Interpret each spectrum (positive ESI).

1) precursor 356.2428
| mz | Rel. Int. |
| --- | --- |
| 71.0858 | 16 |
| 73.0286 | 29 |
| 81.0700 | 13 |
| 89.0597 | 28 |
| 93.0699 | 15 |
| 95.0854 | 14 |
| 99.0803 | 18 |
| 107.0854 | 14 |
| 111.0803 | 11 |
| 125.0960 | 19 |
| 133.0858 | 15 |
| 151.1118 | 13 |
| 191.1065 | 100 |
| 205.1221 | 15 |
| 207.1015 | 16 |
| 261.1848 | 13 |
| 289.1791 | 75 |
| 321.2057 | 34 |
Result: Ion C19H34NO5+, likely [M+NH4]+ of C19H30O5; structure open. Retention time: 247 s.
Peak assignments: 71.0858 = C5H11+; 73.0286 = C3H5O2+; 81.0700 = C6H9+; 93.0699 = C7H9+; 95.0854 = C7H11+; 99.0803 = C6H11O+; 107.0854 = C8H11+; 111.0803 = C7H11O+; 125.0960 = C8H13O+; 151.1118 = C10H15O+; 191.1065 = C12H15O2+; 261.1848 = C17H25O2+ (C2H9NO3 lost); 289.1791 = C18H25O3+ (CH9NO2 lost); 321.2057 = C19H29O4+ (H2O + NH3 lost)

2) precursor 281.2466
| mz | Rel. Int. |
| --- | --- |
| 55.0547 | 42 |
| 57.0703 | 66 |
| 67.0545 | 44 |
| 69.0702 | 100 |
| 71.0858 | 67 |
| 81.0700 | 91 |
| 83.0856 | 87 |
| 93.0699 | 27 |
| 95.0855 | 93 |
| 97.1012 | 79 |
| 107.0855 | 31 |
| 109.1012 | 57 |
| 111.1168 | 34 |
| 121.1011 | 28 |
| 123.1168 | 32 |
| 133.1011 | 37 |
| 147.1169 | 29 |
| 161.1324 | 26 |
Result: Ion formula C18H33O2+; adduct and structure open. Class: Fatty Acyls. Retention time: 248 s.
Peak assignments: 55.0547 = C4H7+; 57.0703 = C4H9+; 67.0545 = C5H7+; 69.0702 = C5H9+; 71.0858 = C5H11+; 81.0700 = C6H9+; 83.0856 = C6H11+; 93.0699 = C7H9+; 95.0855 = C7H11+; 97.1012 = C7H13+; 107.0855 = C8H11+; 109.1012 = C8H13+; 111.1168 = C8H15+; 121.1011 = C9H13+; 123.1168 = C9H15+; 133.1011 = C10H13+; 147.1169 = C11H15+

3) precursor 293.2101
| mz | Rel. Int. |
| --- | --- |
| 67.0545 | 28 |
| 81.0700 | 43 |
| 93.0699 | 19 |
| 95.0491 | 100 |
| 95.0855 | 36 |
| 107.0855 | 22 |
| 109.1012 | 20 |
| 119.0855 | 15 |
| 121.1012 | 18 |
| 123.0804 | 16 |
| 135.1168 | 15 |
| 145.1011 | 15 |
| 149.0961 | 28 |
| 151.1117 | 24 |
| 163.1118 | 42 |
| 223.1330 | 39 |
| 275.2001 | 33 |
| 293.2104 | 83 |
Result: Ion formula C16H30NaO3+; adduct and structure open. Class: Fatty Acyls. This ion alone may not settle the call. Retention time: 248 s.
Peak assignments: 67.0545 = C5H7+; 81.0700 = C6H9+; 93.0699 = C7H9+; 95.0491 = C6H7O+; 95.0855 = C7H11+; 107.0855 = C8H11+; 109.1012 = C8H13+; 119.0855 = C9H11+; 121.1012 = C9H13+; 123.0804 = C8H11O+; 135.1168 = C10H15+; 145.1011 = C11H13+; 149.0961 = C10H13O+; 151.1117 = C10H15O+; 293.2104 = C16H30NaO3+ precursor

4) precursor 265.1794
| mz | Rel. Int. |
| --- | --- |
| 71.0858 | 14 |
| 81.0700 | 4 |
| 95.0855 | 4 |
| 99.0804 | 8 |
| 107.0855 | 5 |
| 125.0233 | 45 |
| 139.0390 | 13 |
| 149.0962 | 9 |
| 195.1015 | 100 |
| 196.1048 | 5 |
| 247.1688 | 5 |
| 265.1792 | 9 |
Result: Ion formula C16H25O3+; adduct and structure open. Retention time: 249 s.
Peak assignments: 71.0858 = C5H11+; 81.0700 = C6H9+; 95.0855 = C7H11+; 99.0804 = C6H11O+; 107.0855 = C8H11+; 125.0233 = C6H5O3+; 139.0390 = C7H7O3+; 149.0962 = C10H13O+; 195.1015 = C11H15O3+ (C5H10 lost); 247.1688 = C16H23O2+ (H2O lost); 265.1792 = C16H25O3+ precursor

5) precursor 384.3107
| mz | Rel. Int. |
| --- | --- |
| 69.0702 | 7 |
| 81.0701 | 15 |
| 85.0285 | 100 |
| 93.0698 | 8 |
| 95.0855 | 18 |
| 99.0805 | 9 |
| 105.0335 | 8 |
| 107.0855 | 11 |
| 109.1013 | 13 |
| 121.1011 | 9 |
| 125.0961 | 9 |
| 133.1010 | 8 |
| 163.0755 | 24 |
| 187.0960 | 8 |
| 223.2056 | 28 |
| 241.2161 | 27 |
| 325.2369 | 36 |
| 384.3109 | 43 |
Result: acylcarnitine; CAR 15:1; C22H41NO4; [M+H]+. Retention time: 249 s.
Peak assignments: 69.0702 = C5H9+; 81.0701 = C6H9+; 85.0285 = C4H5O2+; 93.0698 = C7H9+; 95.0855 = C7H11+; 99.0805 = C6H11O+; 105.0335 = C7H5O+; 107.0855 = C8H11+; 109.1013 = C8H13+; 121.1011 = C9H13+; 125.0961 = C8H13O+; 133.1010 = C10H13+; 163.0755 = C10H11O2+; 187.0960 = C9H15O4+; 223.2056 = C15H27O+; 241.2161 = C15H29O2+; 325.2369 = C19H33O4+ (C3H9N lost); 384.3109 = C22H42NO4+ precursor

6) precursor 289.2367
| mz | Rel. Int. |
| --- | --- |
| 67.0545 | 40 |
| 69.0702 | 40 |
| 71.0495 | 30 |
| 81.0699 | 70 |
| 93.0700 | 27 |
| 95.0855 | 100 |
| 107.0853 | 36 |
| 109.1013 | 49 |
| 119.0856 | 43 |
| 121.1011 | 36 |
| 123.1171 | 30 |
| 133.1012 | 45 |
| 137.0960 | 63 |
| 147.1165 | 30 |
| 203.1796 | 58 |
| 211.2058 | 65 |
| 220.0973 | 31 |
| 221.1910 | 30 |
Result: Ion C16H33O4+, likely [M+H]+ of C16H32O4; structure open. Retention time: 249 s.
Peak assignments: 67.0545 = C5H7+; 69.0702 = C5H9+; 71.0495 = C4H7O+; 81.0699 = C6H9+; 93.0700 = C7H9+; 95.0855 = C7H11+; 107.0853 = C8H11+; 109.1013 = C8H13+; 119.0856 = C9H11+; 121.1011 = C9H13+; 123.1171 = C9H15+; 133.1012 = C10H13+; 137.0960 = C9H13O+; 147.1165 = C11H15+; 203.1796 = C15H23+ (CH10O4 lost); 211.2058 = C14H27O+ (C2H6O3 lost); 221.1910 = C15H25O+ (CH8O3 lost)

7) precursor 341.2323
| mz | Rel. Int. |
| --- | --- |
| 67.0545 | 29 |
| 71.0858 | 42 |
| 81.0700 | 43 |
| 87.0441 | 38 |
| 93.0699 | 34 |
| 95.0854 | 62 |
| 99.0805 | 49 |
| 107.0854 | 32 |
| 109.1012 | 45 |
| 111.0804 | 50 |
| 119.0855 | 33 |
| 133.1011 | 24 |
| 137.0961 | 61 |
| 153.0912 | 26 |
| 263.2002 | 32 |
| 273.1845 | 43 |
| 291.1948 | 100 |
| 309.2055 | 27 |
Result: Ion formula C19H33O5+; adduct and structure open. Retention time: 250 s.
Peak assignments: 67.0545 = C5H7+; 71.0858 = C5H11+; 81.0700 = C6H9+; 87.0441 = C4H7O2+; 93.0699 = C7H9+; 95.0854 = C7H11+; 99.0805 = C6H11O+; 107.0854 = C8H11+; 109.1012 = C8H13+; 111.0804 = C7H11O+; 119.0855 = C9H11+; 133.1011 = C10H13+; 137.0961 = C9H13O+; 153.0912 = C9H13O2+; 263.2002 = C17H27O2+ (C2H6O3 lost); 273.1845 = C18H25O2+ (CH8O3 lost); 291.1948 = C18H27O3+ (CH6O2 lost); 309.2055 = C18H29O4+ (CH4O lost)

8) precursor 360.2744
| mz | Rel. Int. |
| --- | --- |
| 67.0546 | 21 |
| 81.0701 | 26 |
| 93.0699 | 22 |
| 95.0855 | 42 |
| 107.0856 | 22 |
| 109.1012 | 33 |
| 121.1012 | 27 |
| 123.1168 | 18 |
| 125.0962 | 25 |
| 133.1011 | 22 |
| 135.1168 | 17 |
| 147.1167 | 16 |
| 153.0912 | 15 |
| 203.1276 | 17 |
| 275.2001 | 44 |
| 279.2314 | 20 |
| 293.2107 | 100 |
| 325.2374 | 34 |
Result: Ion formula C19H38NO5+; adduct and structure open. Retention time: 251 s.
Peak assignments: 67.0546 = C5H7+; 81.0701 = C6H9+; 93.0699 = C7H9+; 95.0855 = C7H11+; 107.0856 = C8H11+; 109.1012 = C8H13+; 121.1012 = C9H13+; 123.1168 = C9H15+; 125.0962 = C8H13O+; 133.1011 = C10H13+; 135.1168 = C10H15+; 147.1167 = C11H15+; 153.0912 = C9H13O2+; 203.1276 = C10H19O4+; 275.2001 = C18H27O2+ (CH11NO3 lost); 279.2314 = C18H31O2+ (CH7NO3 lost); 293.2107 = C18H29O3+ (CH9NO2 lost); 325.2374 = C19H33O4+ (H2O + NH3 lost)

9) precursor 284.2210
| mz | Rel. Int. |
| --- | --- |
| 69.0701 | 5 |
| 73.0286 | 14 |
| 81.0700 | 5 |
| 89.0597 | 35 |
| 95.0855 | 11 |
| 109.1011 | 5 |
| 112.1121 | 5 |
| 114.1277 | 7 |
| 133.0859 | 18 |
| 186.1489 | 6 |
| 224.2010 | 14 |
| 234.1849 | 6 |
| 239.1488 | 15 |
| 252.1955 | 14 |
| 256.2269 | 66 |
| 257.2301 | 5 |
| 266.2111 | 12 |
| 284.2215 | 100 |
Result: Ion formula C16H30NO3+; adduct and structure open. Retention time: 253 s.
Peak assignments: 69.0701 = C5H9+; 73.0286 = C3H5O2+; 81.0700 = C6H9+; 95.0855 = C7H11+; 109.1011 = C8H13+; 112.1121 = C7H14N+; 114.1277 = C7H16N+; 186.1489 = C10H20NO2+ (C6H10O lost); 224.2010 = C14H26NO+ (C2H4O2 lost); 234.1849 = C15H24NO+ (CH6O2 lost); 252.1955 = C15H26NO2+ (CH4O lost); 256.2269 = C15H30NO2+ (CO lost); 266.2111 = C16H28NO2+ (H2O lost); 284.2215 = C16H30NO3+ precursor

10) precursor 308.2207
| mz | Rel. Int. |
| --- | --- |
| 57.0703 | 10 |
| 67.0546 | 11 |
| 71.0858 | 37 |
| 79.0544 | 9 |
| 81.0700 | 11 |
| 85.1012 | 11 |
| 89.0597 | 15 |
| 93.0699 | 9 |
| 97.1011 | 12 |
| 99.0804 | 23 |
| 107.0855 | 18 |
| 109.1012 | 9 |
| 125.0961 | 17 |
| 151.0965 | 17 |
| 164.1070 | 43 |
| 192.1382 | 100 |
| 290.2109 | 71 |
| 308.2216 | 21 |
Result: Ion formula C18H30NO3+; adduct and structure open. Retention time: 253 s.
Peak assignments: 57.0703 = C4H9+; 67.0546 = C5H7+; 71.0858 = C5H11+; 79.0544 = C6H7+; 81.0700 = C6H9+; 85.1012 = C6H13+; 93.0699 = C7H9+; 97.1011 = C7H13+; 99.0804 = C6H11O+; 107.0855 = C8H11+; 109.1012 = C8H13+; 125.0961 = C8H13O+; 164.1070 = C10H14NO+; 192.1382 = C12H18NO+; 290.2109 = C18H28NO2+ (H2O lost); 308.2216 = C18H30NO3+ precursor

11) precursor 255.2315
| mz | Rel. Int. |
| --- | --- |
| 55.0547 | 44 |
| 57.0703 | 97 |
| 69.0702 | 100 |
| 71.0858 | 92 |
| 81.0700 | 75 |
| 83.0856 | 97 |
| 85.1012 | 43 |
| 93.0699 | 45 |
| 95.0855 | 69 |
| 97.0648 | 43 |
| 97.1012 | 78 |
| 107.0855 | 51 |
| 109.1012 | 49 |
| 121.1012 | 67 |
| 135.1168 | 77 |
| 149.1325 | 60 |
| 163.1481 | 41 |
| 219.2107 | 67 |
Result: Ion formula C16H31O2+; adduct and structure open. Retention time: 253 s.
Peak assignments: 55.0547 = C4H7+; 57.0703 = C4H9+; 69.0702 = C5H9+; 71.0858 = C5H11+; 81.0700 = C6H9+; 83.0856 = C6H11+; 85.1012 = C6H13+; 93.0699 = C7H9+; 95.0855 = C7H11+; 97.0648 = C6H9O+; 97.1012 = C7H13+; 107.0855 = C8H11+; 109.1012 = C8H13+; 121.1012 = C9H13+; 135.1168 = C10H15+; 219.2107 = C16H27+ (2 H2O lost)

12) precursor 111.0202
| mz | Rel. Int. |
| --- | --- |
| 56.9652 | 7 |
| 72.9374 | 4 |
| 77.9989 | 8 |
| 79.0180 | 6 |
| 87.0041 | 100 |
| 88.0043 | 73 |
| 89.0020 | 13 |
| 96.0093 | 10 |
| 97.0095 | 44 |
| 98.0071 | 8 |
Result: No confident match or formula. Retention time: 254 s.

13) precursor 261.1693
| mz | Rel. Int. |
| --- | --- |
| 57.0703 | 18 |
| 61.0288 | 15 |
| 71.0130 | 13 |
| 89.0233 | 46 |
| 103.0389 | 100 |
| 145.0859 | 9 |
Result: Ion C13H25O5+, likely [M+H]+ of C13H24O5; structure open. Retention time: 255 s.
Peak assignments: 57.0703 = C4H9+; 61.0288 = C2H5O2+; 71.0130 = C3H3O2+; 89.0233 = C3H5O3+; 103.0389 = C4H7O3+; 145.0859 = C7H13O3+

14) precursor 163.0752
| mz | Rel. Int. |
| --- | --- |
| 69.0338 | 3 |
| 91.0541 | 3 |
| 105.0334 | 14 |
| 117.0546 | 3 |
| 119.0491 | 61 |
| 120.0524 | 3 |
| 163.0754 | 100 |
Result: Ion formula C10H11O2+; adduct and structure open. Possibly formed in the source. Retention time: 256 s.
Peak assignments: 69.0338 = C4H5O+ (C6H6O lost); 91.0541 = C7H7+ (C3H4O2 lost); 105.0334 = C7H5O+ (C3H6O lost); 119.0491 = C8H7O+ (C2H4O lost); 163.0754 = C10H11O2+ precursor

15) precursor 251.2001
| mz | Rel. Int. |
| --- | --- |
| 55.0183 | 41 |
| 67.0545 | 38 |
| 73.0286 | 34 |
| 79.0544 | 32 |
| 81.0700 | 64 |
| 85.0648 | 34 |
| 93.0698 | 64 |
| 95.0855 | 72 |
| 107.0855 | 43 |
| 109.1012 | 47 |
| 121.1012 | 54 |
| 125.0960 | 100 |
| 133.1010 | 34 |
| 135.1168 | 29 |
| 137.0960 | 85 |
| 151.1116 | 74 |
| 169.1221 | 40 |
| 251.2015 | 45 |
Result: Ion formula C16H27O2+; adduct and structure open. Retention time: 256 s.
Peak assignments: 55.0183 = C3H3O+; 67.0545 = C5H7+; 73.0286 = C3H5O2+; 79.0544 = C6H7+; 81.0700 = C6H9+; 85.0648 = C5H9O+; 93.0698 = C7H9+; 95.0855 = C7H11+; 107.0855 = C8H11+; 109.1012 = C8H13+; 121.1012 = C9H13+; 125.0960 = C8H13O+; 133.1010 = C10H13+; 135.1168 = C10H15+; 137.0960 = C9H13O+; 151.1116 = C10H15O+; 169.1221 = C10H17O2+ (C6H10 lost); 251.2015 = C16H27O2+ precursor

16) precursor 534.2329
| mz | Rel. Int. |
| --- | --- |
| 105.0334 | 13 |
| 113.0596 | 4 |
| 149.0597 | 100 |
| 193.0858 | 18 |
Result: Ion C27H36NO10+, likely [M+NH4]+ of C27H32O10; structure open. Class: Benzene and substituted derivatives. Retention time: 258 s.
Peak assignments: 105.0334 = C7H5O+; 113.0596 = C6H9O2+; 149.0597 = C9H9O2+; 193.0858 = C11H13O3+
Candidates for C27H32O10 [M+NH4]+, with the chance of each: O=C(CCCC(=O)OCCOCCOC(=O)c1ccccc1)OCCOCCOC(=O)c1ccccc1 (in silico), p=0.20; not listed, p=0.80

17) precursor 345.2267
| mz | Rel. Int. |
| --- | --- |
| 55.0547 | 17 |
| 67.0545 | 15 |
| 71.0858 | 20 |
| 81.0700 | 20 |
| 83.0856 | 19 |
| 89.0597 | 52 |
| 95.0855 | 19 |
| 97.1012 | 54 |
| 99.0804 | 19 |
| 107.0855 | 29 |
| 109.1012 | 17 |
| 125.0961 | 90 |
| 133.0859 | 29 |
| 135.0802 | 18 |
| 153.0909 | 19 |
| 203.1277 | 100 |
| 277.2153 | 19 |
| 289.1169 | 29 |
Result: Ion C18H33O6+, likely [M+H]+ of C18H32O6; structure open. Retention time: 258 s.
Peak assignments: 55.0547 = C4H7+; 67.0545 = C5H7+; 71.0858 = C5H11+; 81.0700 = C6H9+; 83.0856 = C6H11+; 89.0597 = C4H9O2+; 95.0855 = C7H11+; 97.1012 = C7H13+; 99.0804 = C6H11O+; 107.0855 = C8H11+; 109.1012 = C8H13+; 125.0961 = C8H13O+; 133.0859 = C6H13O3+; 135.0802 = C9H11O+; 153.0909 = C9H13O2+; 203.1277 = C10H19O4+

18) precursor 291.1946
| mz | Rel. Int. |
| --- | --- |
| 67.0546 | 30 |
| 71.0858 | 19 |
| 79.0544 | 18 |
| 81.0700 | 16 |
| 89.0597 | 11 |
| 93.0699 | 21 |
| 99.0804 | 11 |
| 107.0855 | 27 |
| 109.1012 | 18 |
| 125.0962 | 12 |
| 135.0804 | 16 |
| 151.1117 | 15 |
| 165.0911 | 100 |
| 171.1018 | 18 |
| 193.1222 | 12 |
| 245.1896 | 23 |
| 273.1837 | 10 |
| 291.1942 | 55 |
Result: Ion formula C18H27O3+; adduct and structure open. Retention time: 259 s.
Peak assignments: 67.0546 = C5H7+; 71.0858 = C5H11+; 79.0544 = C6H7+; 81.0700 = C6H9+; 93.0699 = C7H9+; 99.0804 = C6H11O+; 107.0855 = C8H11+; 109.1012 = C8H13+; 125.0962 = C8H13O+; 135.0804 = C9H11O+; 151.1117 = C10H15O+; 165.0911 = C10H13O2+; 171.1018 = C9H15O3+; 193.1222 = C12H17O2+ (C6H10O lost); 245.1896 = C17H25O+ (CH2O2 lost); 273.1837 = C18H25O2+ (H2O lost); 291.1942 = C18H27O3+ precursor

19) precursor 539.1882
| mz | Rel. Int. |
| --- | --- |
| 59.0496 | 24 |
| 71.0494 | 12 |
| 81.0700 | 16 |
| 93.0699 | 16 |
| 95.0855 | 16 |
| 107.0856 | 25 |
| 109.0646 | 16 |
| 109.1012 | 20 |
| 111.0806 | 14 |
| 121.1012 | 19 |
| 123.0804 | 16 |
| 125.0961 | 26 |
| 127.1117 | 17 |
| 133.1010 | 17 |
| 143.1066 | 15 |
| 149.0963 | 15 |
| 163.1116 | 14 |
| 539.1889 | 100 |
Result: Ion C27H32NaO10+, likely [M+Na]+ of C27H32O10; structure open. Class: Benzene and substituted derivatives. This ion alone may not settle the call. Retention time: 259 s.
Peak assignments: 59.0496 = C3H7O+; 71.0494 = C4H7O+; 81.0700 = C6H9+; 93.0699 = C7H9+; 95.0855 = C7H11+; 107.0856 = C8H11+; 109.0646 = C7H9O+; 109.1012 = C8H13+; 111.0806 = C7H11O+; 121.1012 = C9H13+; 123.0804 = C8H11O+; 125.0961 = C8H13O+; 127.1117 = C8H15O+; 133.1010 = C10H13+; 143.1066 = C8H15O2+; 149.0963 = C10H13O+; 163.1116 = C11H15O+; 539.1889 = C27H32NaO10+ precursor

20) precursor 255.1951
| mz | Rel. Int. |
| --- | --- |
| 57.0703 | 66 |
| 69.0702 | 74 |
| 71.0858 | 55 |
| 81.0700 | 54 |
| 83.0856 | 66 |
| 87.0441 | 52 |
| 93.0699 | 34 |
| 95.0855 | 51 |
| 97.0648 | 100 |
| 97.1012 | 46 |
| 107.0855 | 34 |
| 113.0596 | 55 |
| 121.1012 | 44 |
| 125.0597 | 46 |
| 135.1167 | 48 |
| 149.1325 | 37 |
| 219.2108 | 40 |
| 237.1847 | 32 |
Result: Level 3: related to FA 14:1, with +CO (+27.9949 Da). Likely C15H26O3, observed as [M+H]+. The link is tentative. Retention time: 260 s.
Peak assignments: 57.0703 = C4H9+; 69.0702 = C5H9+; 71.0858 = C5H11+; 81.0700 = C6H9+; 83.0856 = C6H11+; 87.0441 = C4H7O2+; 93.0699 = C7H9+; 95.0855 = C7H11+; 97.0648 = C6H9O+; 97.1012 = C7H13+; 107.0855 = C8H11+; 113.0596 = C6H9O2+; 121.1012 = C9H13+; 125.0597 = C7H9O2+; 135.1167 = C10H15+; 149.1325 = C11H17+; 237.1847 = C15H25O2+ (H2O lost)

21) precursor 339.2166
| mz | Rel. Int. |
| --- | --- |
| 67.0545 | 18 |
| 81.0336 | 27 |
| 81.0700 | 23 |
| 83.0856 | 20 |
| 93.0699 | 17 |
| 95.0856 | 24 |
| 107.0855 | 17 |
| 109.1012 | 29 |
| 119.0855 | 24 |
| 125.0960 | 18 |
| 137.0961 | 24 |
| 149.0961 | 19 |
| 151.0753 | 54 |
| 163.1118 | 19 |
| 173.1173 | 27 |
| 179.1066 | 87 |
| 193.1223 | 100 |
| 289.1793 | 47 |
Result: Ion C19H31O5+, likely [M+H]+ of C19H30O5; structure open. Retention time: 260 s.
Peak assignments: 67.0545 = C5H7+; 81.0336 = C5H5O+; 81.0700 = C6H9+; 83.0856 = C6H11+; 93.0699 = C7H9+; 95.0856 = C7H11+; 107.0855 = C8H11+; 109.1012 = C8H13+; 119.0855 = C9H11+; 125.0960 = C8H13O+; 137.0961 = C9H13O+; 149.0961 = C10H13O+; 151.0753 = C9H11O2+; 163.1118 = C11H15O+; 173.1173 = C9H17O3+; 179.1066 = C11H15O2+; 193.1223 = C12H17O2+; 289.1793 = C18H25O3+ (CH6O2 lost)

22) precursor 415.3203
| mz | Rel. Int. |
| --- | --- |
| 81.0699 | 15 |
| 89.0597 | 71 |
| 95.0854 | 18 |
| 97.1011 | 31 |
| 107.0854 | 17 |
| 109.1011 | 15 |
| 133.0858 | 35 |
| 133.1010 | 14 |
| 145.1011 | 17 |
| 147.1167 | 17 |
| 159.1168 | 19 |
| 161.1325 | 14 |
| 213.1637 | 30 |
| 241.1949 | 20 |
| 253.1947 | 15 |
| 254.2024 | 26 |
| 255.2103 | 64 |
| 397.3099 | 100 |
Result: Ion formula C27H43O3+; adduct and structure open. Retention time: 261 s.
Peak assignments: 81.0699 = C6H9+; 95.0854 = C7H11+; 97.1011 = C7H13+; 107.0854 = C8H11+; 109.1011 = C8H13+; 133.1010 = C10H13+; 145.1011 = C11H13+; 147.1167 = C11H15+; 159.1168 = C12H15+; 161.1325 = C12H17+; 213.1637 = C16H21+; 241.1949 = C18H25+; 253.1947 = C19H25+; 254.2024 = C19H26+•; 255.2103 = C19H27+; 397.3099 = C27H41O2+ (H2O lost)

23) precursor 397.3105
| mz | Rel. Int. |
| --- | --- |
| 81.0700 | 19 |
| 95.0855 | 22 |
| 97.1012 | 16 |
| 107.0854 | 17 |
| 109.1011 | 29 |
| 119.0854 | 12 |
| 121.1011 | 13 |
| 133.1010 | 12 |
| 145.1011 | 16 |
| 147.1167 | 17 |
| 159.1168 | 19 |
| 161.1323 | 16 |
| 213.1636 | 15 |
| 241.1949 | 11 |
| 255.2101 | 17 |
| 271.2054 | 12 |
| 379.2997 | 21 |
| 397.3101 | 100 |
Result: Ion formula C27H41O2+; adduct and structure open. Class: Steroids and steroid derivatives. Possibly formed in the source. Possibly an in-source product of scan 22. Retention time: 262 s.
Peak assignments: 81.0700 = C6H9+; 95.0855 = C7H11+; 97.1012 = C7H13+; 107.0854 = C8H11+; 109.1011 = C8H13+; 119.0854 = C9H11+; 121.1011 = C9H13+; 133.1010 = C10H13+; 145.1011 = C11H13+; 147.1167 = C11H15+; 159.1168 = C12H15+; 161.1323 = C12H17+; 213.1636 = C16H21+; 241.1949 = C18H25+; 255.2101 = C19H27+; 271.2054 = C19H27O+; 379.2997 = C27H39O+ (H2O lost); 397.3101 = C27H41O2+ precursor

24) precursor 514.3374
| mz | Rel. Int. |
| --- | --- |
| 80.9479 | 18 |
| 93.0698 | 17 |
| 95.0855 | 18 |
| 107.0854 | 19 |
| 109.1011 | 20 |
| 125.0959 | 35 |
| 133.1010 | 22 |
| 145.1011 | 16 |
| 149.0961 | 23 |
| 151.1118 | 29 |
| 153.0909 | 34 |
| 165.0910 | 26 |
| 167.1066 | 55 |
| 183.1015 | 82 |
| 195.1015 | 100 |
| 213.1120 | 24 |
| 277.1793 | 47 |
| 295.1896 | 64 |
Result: Ion C27H48NO8+, likely [M+NH4]+ of C27H44O8; structure open. Retention time: 263 s.
Peak assignments: 93.0698 = C7H9+; 95.0855 = C7H11+; 107.0854 = C8H11+; 109.1011 = C8H13+; 125.0959 = C8H13O+; 133.1010 = C10H13+; 145.1011 = C11H13+; 149.0961 = C10H13O+; 151.1118 = C10H15O+; 153.0909 = C9H13O2+; 165.0910 = C10H13O2+; 167.1066 = C10H15O2+; 183.1015 = C10H15O3+; 195.1015 = C11H15O3+; 213.1120 = C11H17O4+; 277.1793 = C17H25O3+; 295.1896 = C17H27O4+

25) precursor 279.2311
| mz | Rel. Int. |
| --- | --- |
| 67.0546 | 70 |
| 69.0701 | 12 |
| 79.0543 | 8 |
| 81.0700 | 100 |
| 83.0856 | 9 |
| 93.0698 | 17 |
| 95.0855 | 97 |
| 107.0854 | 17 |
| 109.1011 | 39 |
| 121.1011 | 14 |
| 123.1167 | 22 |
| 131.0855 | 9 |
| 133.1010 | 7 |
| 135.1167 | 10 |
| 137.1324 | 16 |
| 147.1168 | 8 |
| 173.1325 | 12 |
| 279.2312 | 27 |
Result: Ion formula C18H31O2+; adduct and structure open. Retention time: 263 s.
Peak assignments: 67.0546 = C5H7+; 69.0701 = C5H9+; 79.0543 = C6H7+; 81.0700 = C6H9+; 83.0856 = C6H11+; 93.0698 = C7H9+; 95.0855 = C7H11+; 107.0854 = C8H11+; 109.1011 = C8H13+; 121.1011 = C9H13+; 123.1167 = C9H15+; 131.0855 = C10H11+; 133.1010 = C10H13+; 135.1167 = C10H15+; 137.1324 = C10H17+; 147.1168 = C11H15+; 279.2312 = C18H31O2+ precursor

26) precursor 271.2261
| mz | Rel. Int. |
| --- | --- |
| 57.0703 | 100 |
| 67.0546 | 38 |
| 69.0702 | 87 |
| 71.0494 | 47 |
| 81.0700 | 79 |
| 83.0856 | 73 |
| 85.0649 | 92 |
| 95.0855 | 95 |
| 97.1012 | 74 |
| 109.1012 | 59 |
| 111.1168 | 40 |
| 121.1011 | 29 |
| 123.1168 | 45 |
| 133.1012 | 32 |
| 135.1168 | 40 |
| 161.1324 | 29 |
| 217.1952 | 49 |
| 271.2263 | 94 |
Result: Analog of FA 18:2;O; mass difference -26.0157, -C2H2. Likely C16H30O3, observed as [M+H]+. Likely change: C2H2 fewer. The link is tentative. Retention time: 264 s.
Peak assignments: 57.0703 = C4H9+; 67.0546 = C5H7+; 69.0702 = C5H9+; 71.0494 = C4H7O+; 81.0700 = C6H9+; 83.0856 = C6H11+; 85.0649 = C5H9O+; 95.0855 = C7H11+; 97.1012 = C7H13+; 109.1012 = C8H13+; 111.1168 = C8H15+; 121.1011 = C9H13+; 123.1168 = C9H15+; 133.1012 = C10H13+; 135.1168 = C10H15+; 217.1952 = C16H25+ (3 H2O lost); 271.2263 = C16H31O3+ precursor

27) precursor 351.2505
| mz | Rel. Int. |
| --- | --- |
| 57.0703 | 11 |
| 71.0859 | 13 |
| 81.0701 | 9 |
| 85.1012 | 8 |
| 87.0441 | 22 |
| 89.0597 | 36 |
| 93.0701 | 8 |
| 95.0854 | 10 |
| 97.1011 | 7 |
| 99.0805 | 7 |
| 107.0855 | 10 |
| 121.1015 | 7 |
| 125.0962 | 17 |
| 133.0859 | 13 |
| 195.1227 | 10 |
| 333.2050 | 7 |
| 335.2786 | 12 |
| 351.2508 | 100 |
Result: Ion formula C19H36NaO4+; adduct and structure open. This ion alone may not settle the call. Retention time: 264 s.
Peak assignments: 57.0703 = C4H9+; 71.0859 = C5H11+; 81.0701 = C6H9+; 85.1012 = C6H13+; 87.0441 = C4H7O2+; 93.0701 = C7H9+; 95.0854 = C7H11+; 97.1011 = C7H13+; 99.0805 = C6H11O+; 107.0855 = C8H11+; 121.1015 = C9H13+; 125.0962 = C8H13O+; 351.2508 = C19H36NaO4+ precursor

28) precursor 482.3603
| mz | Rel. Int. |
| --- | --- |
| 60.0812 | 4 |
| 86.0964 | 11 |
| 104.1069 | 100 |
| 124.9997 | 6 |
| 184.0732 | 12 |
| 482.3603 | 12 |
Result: C24H52NO6P, seen as [M+H]+: LPC O-16:0. Retention time: 264 s.
Peak assignments: 60.0812 = C3H10N+; 86.0964 = C5H12N+; 104.1069 = C5H14NO+; 124.9997 = C2H6O4P+; 184.0732 = C5H15NO4P+; 482.3603 = C24H53NO6P+ precursor

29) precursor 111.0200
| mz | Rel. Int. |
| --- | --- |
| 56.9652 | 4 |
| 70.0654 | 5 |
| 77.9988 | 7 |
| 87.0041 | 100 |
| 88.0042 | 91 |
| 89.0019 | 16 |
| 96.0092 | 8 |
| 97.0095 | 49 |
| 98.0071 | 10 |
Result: Unassigned. Retention time: 266 s.

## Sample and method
Source given for the study: environmental samples
Instrument: Q Exactive
Preparation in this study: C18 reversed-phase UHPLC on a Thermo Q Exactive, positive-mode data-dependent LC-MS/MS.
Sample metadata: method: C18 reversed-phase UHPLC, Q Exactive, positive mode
Title: EMP 500 Metabolomics
Tags: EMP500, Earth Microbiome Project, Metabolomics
